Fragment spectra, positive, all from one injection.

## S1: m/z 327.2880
81.0707 : 16 "C6H9+"
83.0868 : 20
95.0856 : 18 "C7H11+"
97.1015 : 22 "C7H13+"
109.1013 : 14 "C8H13+"
111.1185 : 8
119.0854 : 8 "C9H11+"
121.0999 : 16 "C9H13+"
123.1170 : 16 "C9H15+"
133.0998 : 14 "C10H13+"
135.1160 : 11 "C10H15+"
147.1160 : 7 "C11H15+"
149.1320 : 12 "C11H17+"
151.1488 : 7 "C11H19+"
157.1216 : 10 "C9H17O2+"
163.1469 : 11 "C12H19+"
165.1665 : 8
175.1441 : 11
179.1784 : 21 "C13H23+"
199.1699 : 8 "C12H23O2+"
245.2253 : 56 "C18H29+ loss of C2H10O3"
246.2270 : 10
263.2361 : 100 "C18H31O+ loss of C2H8O2"
264.2391 : 16
279.2253 : 7
309.2780 : 50 "C20H37O2+ loss of H2O"
310.2797 : 25
327.2852 : 10 "precursor"
Annotation: Ion formula C20H39O3+; adduct and structure open. Class: Fatty Acyls. Eluted at 9.7 min.

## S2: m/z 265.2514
81.0703 : 5 "C6H9+"
83.0869 : 6
91.0559 : 1
95.0859 : 6 "C7H11+"
97.0634 : 1 "C6H9O+"
97.1007 : 4 "C7H13+"
107.0846 : 1 "C8H11+"
109.1010 : 5 "C8H13+"
111.0798 : 3 "C7H11O+"
111.1188 : 2
112.1189 : 1
121.1003 : 13 "C9H13+"
123.1178 : 4
125.0936 : 1
125.1330 : 1 "C9H17+"
135.1170 : 10 "C10H15+"
137.1312 : 1 "C10H17+"
139.1116 : 2 "C9H15O+"
149.1315 : 6 "C11H17+"
150.1327 : 1
151.1462 : 2
163.1469 : 3 "C12H19+"
165.1625 : 1 "C12H21+"
166.1661 : 1
177.1610 : 2
247.2416 : 17 "C18H31+ loss of H2O"
248.2444 : 3
265.2510 : 100 "precursor"
Annotation: Ion formula C18H33O+; adduct and structure open. Possibly formed in the source. Eluted at 9.9 min.

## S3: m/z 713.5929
97.1004 : 2
109.0996 : 2
121.1027 : 4
135.1158 : 9 "C10H15+"
149.1326 : 6 "C11H17+"
163.1505 : 4
247.2422 : 20 "C18H31+"
265.2512 : 70 "C18H33O+"
266.2537 : 10
283.2628 : 10 "C18H35O2+"
284.2622 : 3
339.2893 : 56 "C21H39O3+"
340.2910 : 11
357.2995 : 100 "C21H41O4+"
358.3035 : 18
359.3056 : 3
Annotation: Ion formula C42H81O8+; adduct and structure open. Eluted at 9.9 min.

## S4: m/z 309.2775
81.0703 : 8 "C6H9+"
83.0862 : 12 "C6H11+"
95.0853 : 11 "C7H11+"
97.1008 : 12 "C7H13+"
109.1014 : 11 "C8H13+"
111.1161 : 6 "C8H15+"
121.1001 : 7 "C9H13+"
123.1162 : 11 "C9H15+"
125.0947 : 6 "C8H13O+"
125.1335 : 8
133.1017 : 15 "C10H13+"
135.1157 : 9 "C10H15+"
137.1333 : 7 "C10H17+"
147.1172 : 11 "C11H15+"
149.1319 : 10 "C11H17+"
157.1198 : 8
161.1311 : 13 "C12H17+"
163.1471 : 11 "C12H19+"
165.1651 : 7
179.1781 : 8 "C13H23+"
185.1534 : 6 "C11H21O2+"
189.1612 : 5
227.2004 : 8
245.2256 : 65 "C18H29+ loss of C2H8O2"
246.2286 : 13
263.2354 : 100 "C18H31O+ loss of C2H6O"
264.2414 : 21
309.2779 : 78 "precursor"
Annotation: [M+H]+ of FA 18:2 ethyl ester, C20H36O2; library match, given at the level the spectrum supports. Eluted at 9.9 min.

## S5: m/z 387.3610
81.0714 : 13
95.0863 : 12 "C7H11+"
121.0988 : 12
131.0863 : 25 "C10H11+"
142.9990 : 11
147.1167 : 18 "C11H15+"
149.1332 : 20 "C11H17+"
157.1202 : 10
161.1290 : 13
177.1573 : 16
179.1791 : 26 "C13H23+"
203.1777 : 38 "C15H23+"
205.1897 : 10
217.1929 : 20 "C16H25+"
225.0413 : 17
243.2169 : 13
253.0388 : 12
265.0590 : 11
273.2583 : 12 "C20H33+"
276.1179 : 11
279.2284 : 16
285.2563 : 18 "C21H33+"
326.2786 : 11
345.1871 : 11
369.3495 : 100 "C27H45+ loss of H2O"
370.3543 : 28
385.2606 : 11
385.3006 : 17
Annotation: Ion formula C27H47O+; adduct and structure open. Eluted at 10.2 min.
Ranked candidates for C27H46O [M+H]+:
5alpha-cholest-7-en-3beta-ol, CC(C)CCCC(C)C1CCC2C3=CCC4CC(O)CCC4(C)C3CCC21C 10%
5alpha-cholest-24-en-3beta-ol, CC(C)=CCCC(C)C1CCC2C3CCC4CC(O)CCC4(C)C3CCC12C 10%
CC(C)CCCC(C)C1C(O)CC2C3CC=C4CCCCC4(C)C3CCC21C 8%
C=C(C)CCCC(C)C1CCC2C3CCC4CC(O)CCC4(C)C3CCC12C 8%
C=C(C)CCCC(C)C1CC(O)C2C3CCC4CCCCC4(C)C3CCC12C 7%
other 57%

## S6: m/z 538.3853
95.0854 : 4 "C7H11+"
135.0818 : 3
142.0260 : 14 "C2H9NO4P+"
147.1164 : 4 "C11H15+"
155.0102 : 3
161.1326 : 3
189.1294 : 3
316.2013 : 4
366.3697 : 8 "C24H48NO+"
367.3808 : 3
397.3006 : 3
397.3661 : 73 "C25H49O3+"
398.3655 : 20
399.3741 : 4
435.3230 : 4 "C23H48O5P+"
477.3257 : 5
501.3835 : 5
516.2735 : 3
517.4012 : 3
519.4058 : 3
520.3729 : 23 "C27H55NO6P+ loss of H2O"
521.3771 : 8
535.2697 : 29
535.3559 : 5
535.3909 : 7
536.2699 : 8
536.4085 : 5
538.3857 : 100 "precursor"
Annotation: [M+H]+ of LPE 22:0, C27H56NO7P (rule-based lipid annotation). Branching and the place of the chain on the backbone are not determined. Eluted at 10.3 min.

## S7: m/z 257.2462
79.0510 : 1
81.0713 : 3
83.0848 : 7 "C6H11+"
85.1013 : 16 "C6H13+"
89.0586 : 7
93.0669 : 2
97.0637 : 2 "C6H9O+"
97.1005 : 3 "C7H13+"
98.0680 : 1
103.0742 : 8 "C5H11O2+"
107.0850 : 2 "C8H11+"
110.1067 : 2
111.1165 : 3 "C8H15+"
112.0812 : 1
113.1330 : 3 "C8H17+"
115.0803 : 2
117.0929 : 6
121.1028 : 3
125.1332 : 1 "C9H17+"
149.1284 : 3
159.1364 : 1 "C9H19O2+ loss of C7H14"
163.1466 : 2
187.1675 : 3 "C11H23O2+ loss of C5H10"
201.0945 : 2
205.1776 : 1
220.2033 : 2
222.1958 : 1
257.2462 : 100 "precursor"
Annotation: Ion formula C16H33O2+; adduct and structure open. Eluted at 10.3 min.
Ranked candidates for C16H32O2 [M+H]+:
Methyl pentadecanoate, CCCCCCCCCCCCCCC(=O)OC 30%
Tetradecyl acetate, CCCCCCCCCCCCCCOC(C)=O 4%
Palmitic acid, CCCCCCCCCCCCCCCC(=O)O 4%
other 62%

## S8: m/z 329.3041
81.0696 : 6 "C6H9+"
83.0847 : 13 "C6H11+"
95.0859 : 20 "C7H11+"
97.0646 : 11 "C6H9O+"
97.0998 : 11 "C7H13+"
107.0904 : 5
109.1027 : 11
111.0838 : 4
111.1164 : 4
121.0999 : 6 "C9H13+"
135.1185 : 7
137.1277 : 4
139.1466 : 5 "C10H19+"
149.1351 : 4
163.1467 : 7 "C12H19+"
164.1541 : 5
177.1725 : 5
199.1662 : 5
247.2395 : 16 "C18H31+ loss of C2H10O3"
248.2417 : 7
265.2494 : 34
266.2507 : 7
281.2436 : 7
299.2563 : 30 "C18H35O3+ loss of C2H6"
300.2590 : 6
311.2934 : 100 "C20H39O2+ loss of H2O"
312.2958 : 25
313.3041 : 6
Annotation: C20H41O3+; most likely C20H40O3 as [M+H]+. No structure assigned. Class: Fatty Acyls. Eluted at 10.5 min.
Ranked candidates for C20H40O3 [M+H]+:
ethyl 12-hydroxyoctadecanoate, CCCCCCC(O)CCCCCCCCCCC(=O)OCC 9%
ethyl 10-hydroxyoctadecanoate, CCCCCCCCC(O)CCCCCCCCC(=O)OCC 7%
ethyl 9-hydroxyoctadecanoate, CCCCCCCCCC(O)CCCCCCCC(=O)OCC 6%
other 78%

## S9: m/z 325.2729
81.0700 : 9 "C6H9+"
83.0856 : 9 "C6H11+"
97.0997 : 9
107.0837 : 10
109.1004 : 12 "C8H13+"
121.1001 : 11 "C9H13+"
123.1166 : 18 "C9H15+"
125.0965 : 11 "C8H13O+"
127.1135 : 16
135.1148 : 11
143.1049 : 8
149.1324 : 12 "C11H17+"
169.1197 : 38
171.1369 : 13 "C10H19O2+"
185.1517 : 10 "C11H21O2+"
199.1683 : 14 "C12H23O2+"
227.1962 : 11
247.2414 : 22 "C18H31+ loss of C2H6O3"
251.2350 : 9 "C17H31O+ loss of C3H6O2"
261.2204 : 11 "C18H29O+ loss of C2H8O2"
265.2516 : 100 "C18H33O+ loss of C2H4O2"
266.2531 : 10
279.2308 : 45 "C18H31O2+ loss of C2H6O"
280.2347 : 18
283.2614 : 65 "C18H35O2+ loss of C2H2O"
284.2641 : 14
299.2565 : 24 "C18H35O3+ loss of C2H2"
325.2686 : 9
Annotation: Ion formula C20H37O3+; adduct and structure open. Eluted at 10.5 min.

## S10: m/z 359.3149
81.0709 : 8 "C6H9+"
83.0858 : 6 "C6H11+"
85.1010 : 15 "C6H13+"
95.0859 : 15 "C7H11+"
96.0891 : 2
97.1000 : 6 "C7H13+"
99.1173 : 2 "C7H15+"
103.0764 : 3
109.1022 : 8
111.1166 : 6 "C8H15+"
123.1178 : 7
125.1343 : 3
127.1491 : 2
137.1323 : 5 "C10H17+"
249.2520 : 5
265.2495 : 3
267.2664 : 80 "C18H35O+ loss of C3H8O3"
268.2729 : 11
269.2720 : 3
285.2784 : 12 "C18H37O2+ loss of C3H6O2"
286.2787 : 2
303.2869 : 4
341.3045 : 100 "C21H41O3+ loss of H2O"
342.3059 : 21
343.3088 : 4
359.3123 : 4 "precursor"
Annotation: C21H42O4, [M+H]+: MG 18:0 or an isomer (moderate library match). Eluted at 10.5 min.

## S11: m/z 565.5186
85.1017 : 3
95.0862 : 5 "C7H11+"
97.1019 : 6 "C7H13+"
109.1004 : 4 "C8H13+"
111.1155 : 5 "C8H15+"
121.1013 : 5 "C9H13+"
135.1163 : 10 "C10H15+"
139.1102 : 6 "C9H15O+"
143.1061 : 5 "C8H15O2+"
149.1308 : 4
163.1470 : 5 "C12H19+"
165.1625 : 3
171.1366 : 4
181.1579 : 3
185.1518 : 4
191.1809 : 5
199.1676 : 4
247.2408 : 21 "C18H31+"
248.2444 : 4
265.2517 : 100 "C18H33O+"
266.2549 : 21
283.2619 : 95 "C18H35O2+"
284.2651 : 14
529.4958 : 14 "C36H65O2+ loss of 2 H2O"
530.5011 : 5
547.5104 : 17 "C36H67O3+ loss of H2O"
548.5087 : 5
563.4965 : 3
Annotation: Ion formula C36H69O4+; adduct and structure open. Eluted at 10.5 min.

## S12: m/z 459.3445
81.0703 : 11 "C6H9+"
97.1042 : 6
131.0856 : 4 "C10H11+"
132.1090 : 6
139.0760 : 8 "C8H11O2+"
149.0964 : 5 "C10H13O+"
149.1395 : 4
163.1119 : 5 "C11H15O+"
165.0900 : 87 "C10H13O2+"
166.0955 : 5
175.1451 : 4
177.0941 : 5
191.1065 : 5 "C12H15O2+"
205.1227 : 14 "C13H17O2+"
206.1266 : 5
231.1414 : 10
331.0561 : 4
395.3065 : 4
413.3400 : 7 "C28H45O2+ loss of CH2O2"
417.2380 : 4
436.6938 : 4
441.3371 : 38 "C29H45O3+ loss of H2O"
441.4074 : 4
442.3416 : 16
445.3740 : 4
457.2894 : 4
457.3289 : 11
459.3465 : 100 "precursor"
Annotation: Ion formula C29H47O4+; adduct and structure open. Class: Prenol lipids. Eluted at 10.7 min.

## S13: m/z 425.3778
81.0694 : 14 "C6H9+"
95.0851 : 12 "C7H11+"
107.0842 : 5 "C8H11+"
109.1008 : 9 "C8H13+"
123.1159 : 5 "C9H15+"
133.0981 : 7
135.1170 : 6 "C10H15+"
137.1311 : 11 "C10H17+"
139.1108 : 5 "C9H15O+"
145.0970 : 4
147.1185 : 6
149.1306 : 13
163.1485 : 6 "C12H19+"
173.1355 : 6
189.1615 : 6
201.1610 : 6
203.1792 : 8 "C15H23+"
205.1956 : 5 "C15H25+"
217.1891 : 5
229.1958 : 5 "C17H25+"
257.2272 : 6 "C19H29+"
259.2408 : 4 "C19H31+"
260.2379 : 5
271.2392 : 6
299.2772 : 5
407.3638 : 40 "C30H47+ loss of H2O"
408.3700 : 17
425.3761 : 100 "precursor"
Annotation: Ion formula C30H49O+; adduct and structure open. Eluted at 10.9 min.
Ranked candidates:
Glutinone, CC1(C)CCC2(C)CCC3(C)C4CC=C5C(CCC(=O)C5(C)C)C4(C)CCC3(C)C2C1 as [M+H]+ 8%
taraxerone, CC1(C)CCC2(C)CC=C3C(C)(CCC4C3(C)CCC3C(C)(C)C(=O)CCC34C)C2C1 as [M+H]+ 4%
Betulin, C=C(C)C1CCC2(CO)CCC3(C)C(CCC4C5(C)CCC(O)C(C)(C)C5CCC43C)C12 as [M+H-H2O]+ 4%
other 84%

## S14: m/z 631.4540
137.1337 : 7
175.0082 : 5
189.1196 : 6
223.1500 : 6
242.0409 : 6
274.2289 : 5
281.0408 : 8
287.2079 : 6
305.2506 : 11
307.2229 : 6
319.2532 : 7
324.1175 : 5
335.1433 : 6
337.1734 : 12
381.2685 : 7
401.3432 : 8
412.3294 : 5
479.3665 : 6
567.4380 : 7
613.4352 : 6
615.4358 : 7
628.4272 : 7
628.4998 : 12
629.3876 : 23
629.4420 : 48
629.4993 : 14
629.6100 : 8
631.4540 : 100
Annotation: Unassigned. Eluted at 11.1 min.

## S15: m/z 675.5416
86.0961 : 3
101.0705 : 3
107.0861 : 2
109.1005 : 2
124.9991 : 5
151.1097 : 2
167.1075 : 2
184.0724 : 100 "C5H15NO4P+"
294.2790 : 3
520.4984 : 3
521.5115 : 3
538.5181 : 41 "C34H68NO3+"
539.5132 : 5 "C33H67N2O3+"
655.4617 : 2
671.4744 : 2
672.4858 : 10
672.5443 : 2
673.4681 : 19
675.5441 : 36 "precursor"
Annotation: SM 32:1;O2, C37H75N2O6P, [M+H]+; sphingomyelin by its class-specific fragments. Only the total of carbons and double bonds is known. Eluted at 11.4 min.

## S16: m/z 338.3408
81.0717 : 1
83.0861 : 2 "C6H11+"
95.0848 : 2 "C7H11+"
97.1011 : 3 "C7H13+"
98.1047 : 1
100.0770 : 2
109.1005 : 1 "C8H13+"
111.0798 : 1 "C7H11O+"
111.1173 : 2 "C8H15+"
114.0909 : 2 "C6H12NO+"
121.1008 : 2 "C9H13+"
123.1163 : 1 "C9H15+"
128.1067 : 1 "C7H14NO+"
135.1174 : 2 "C10H15+"
142.1221 : 1 "C8H16NO+"
149.1322 : 2 "C11H17+"
156.1370 : 1 "C9H18NO+"
170.1530 : 1 "C10H20NO+"
184.1693 : 1 "C11H22NO+"
198.1852 : 1 "C12H24NO+"
240.2298 : 1 "C15H30NO+ loss of C7H14"
254.2456 : 1 "C16H32NO+ loss of C6H12"
268.2681 : 1
303.3052 : 4 "C22H39+ loss of H2O + NH3"
304.3087 : 1
321.3154 : 11 "C22H41O+ loss of NH3"
322.3183 : 2
338.3411 : 100 "precursor"
Annotation: C22H43NO, seen as [M+H]+: FA 22:1 amide. Eluted at 11.5 min.

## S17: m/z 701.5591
86.0984 : 2
124.9991 : 5 "C2H6O4P+"
184.0726 : 100 "C5H15NO4P+"
185.0747 : 7
313.2774 : 4
323.2629 : 3
665.4709 : 3
698.5212 : 2
699.5076 : 8
Annotation: sphingomyelin; SM 34:2;O2; C39H77N2O6P; [M+H]+. Eluted at 11.6 min.

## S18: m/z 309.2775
81.0684 : 41
91.0542 : 25 "C7H7+"
93.0702 : 38 "C7H9+"
95.0858 : 23 "C7H11+"
107.0848 : 37 "C8H11+"
111.0805 : 23 "C7H11O+"
111.1180 : 16
113.0957 : 24 "C7H13O+"
119.0861 : 15 "C9H11+"
121.1006 : 35 "C9H13+"
123.0814 : 19
123.1165 : 39 "C9H15+"
133.1025 : 22
149.1310 : 38 "C11H17+"
151.1156 : 37
161.1314 : 47 "C12H17+"
165.1616 : 21
173.1310 : 23
175.1506 : 21
182.1689 : 18
193.1554 : 23
245.2263 : 69 "C18H29+ loss of C2H8O2"
247.2385 : 16
263.2357 : 97 "C18H31O+ loss of C2H6O"
264.2272 : 19
270.2808 : 15
307.2596 : 32
309.2804 : 100 "precursor"
Annotation: Ion formula C20H37O2+; adduct and structure open. Possibly formed in the source. Eluted at 11.7 min.

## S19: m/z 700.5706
101.0709 : 10
106.0653 : 4 "C7H8N+"
137.1278 : 3
184.0715 : 37
252.2650 : 8
253.2664 : 4
256.2639 : 4
264.2686 : 100 "C18H34N+"
265.2715 : 29
282.2764 : 11 "C18H36NO+"
283.2786 : 4
347.2532 : 3
490.4962 : 5 "C33H64NO+"
503.4919 : 5
520.5076 : 33 "C34H66NO2+"
521.5079 : 15
538.5171 : 8 "C34H68NO3+"
547.4703 : 4
557.5046 : 3
561.4921 : 21
562.4929 : 4
662.4467 : 3
682.5591 : 48 "C40H76NO7+ loss of H2O"
683.5683 : 28
697.5132 : 11
698.4758 : 8
698.5656 : 5
700.5750 : 7 "precursor"
Annotation: Fragments are those of a hexosylceramide. Mass fits HexCer 18:1;O2/16:0, C40H77NO8, as [M+H]+. Eluted at 12.6 min.

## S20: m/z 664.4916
81.0729 : 2
111.1192 : 3
125.1315 : 2
137.1324 : 3
147.0879 : 2
149.1314 : 3
191.1815 : 2
268.2642 : 4 "C17H34NO+"
299.2562 : 9 "C18H35O3+"
307.2663 : 4
323.2559 : 3
474.8337 : 2
523.3674 : 2
523.4718 : 100 "C33H63O4+"
524.4790 : 37
525.4749 : 4
647.5795 : 3
661.4542 : 4
661.4959 : 6
661.5403 : 8
662.4457 : 5
662.4999 : 5
664.4904 : 36 "precursor"
Annotation: [M+H]+ of PE 30:0, C35H70NO8P (rule-based lipid annotation). Only the total of carbons and double bonds is known. Eluted at 12.7 min.

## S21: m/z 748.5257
95.0853 : 12 "C7H11+"
101.0707 : 10
105.0690 : 11 "C8H9+"
119.0861 : 10 "C9H11+"
121.1001 : 8 "C9H13+"
127.0642 : 8
133.1012 : 9 "C10H13+"
151.1150 : 9
159.1140 : 12
173.1331 : 10 "C13H17+"
184.0715 : 26 "C5H15NO4P+"
277.2330 : 8
289.1716 : 8
290.2845 : 14 "C20H36N+"
347.2610 : 7
361.2712 : 100 "C23H37O3+"
362.2804 : 13 "C19H41NO3P+"
388.2549 : 13
389.2578 : 12
607.5104 : 26 "C41H67O3+"
608.5074 : 13
745.4716 : 7
745.5457 : 33
746.4655 : 14
746.4925 : 13
746.5377 : 14
746.5759 : 19
748.5228 : 76 "precursor"
Annotation: Ion formula C43H75NO7P+; adduct and structure open. Class: Glycerophospholipids. Eluted at 12.8 min.

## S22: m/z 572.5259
97.1018 : 1
252.2690 : 3 "C17H34N+"
253.2710 : 1
254.2539 : 1
254.2842 : 1
264.2678 : 12 "C18H34N+"
265.2596 : 3
266.2517 : 1
270.2731 : 2
272.2605 : 3
282.2782 : 23 "C18H36NO+"
283.2846 : 2
300.2883 : 10 "C18H38NO2+"
301.2902 : 1
314.2723 : 1
318.2982 : 2 "C18H40NO3+"
319.3068 : 1
506.4896 : 1
518.4940 : 1 "C34H64NO2+ loss of 3 H2O"
519.4926 : 1
536.5059 : 8 "C34H66NO3+ loss of 2 H2O"
537.5085 : 3
554.5146 : 33 "C34H68NO4+ loss of H2O"
555.5193 : 12
556.5232 : 5
569.4173 : 2
570.4389 : 1
572.5253 : 100 "precursor"
Annotation: C34H70NO5+; most likely C34H69NO5 as [M+H]+. No structure assigned. Eluted at 12.8 min.

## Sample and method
Organism or sample type: Mus musculus
MS platform: maXis
Preparation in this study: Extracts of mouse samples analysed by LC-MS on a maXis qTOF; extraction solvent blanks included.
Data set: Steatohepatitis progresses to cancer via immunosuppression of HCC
Keywords: HCC, NAFLD, NASH
Accession: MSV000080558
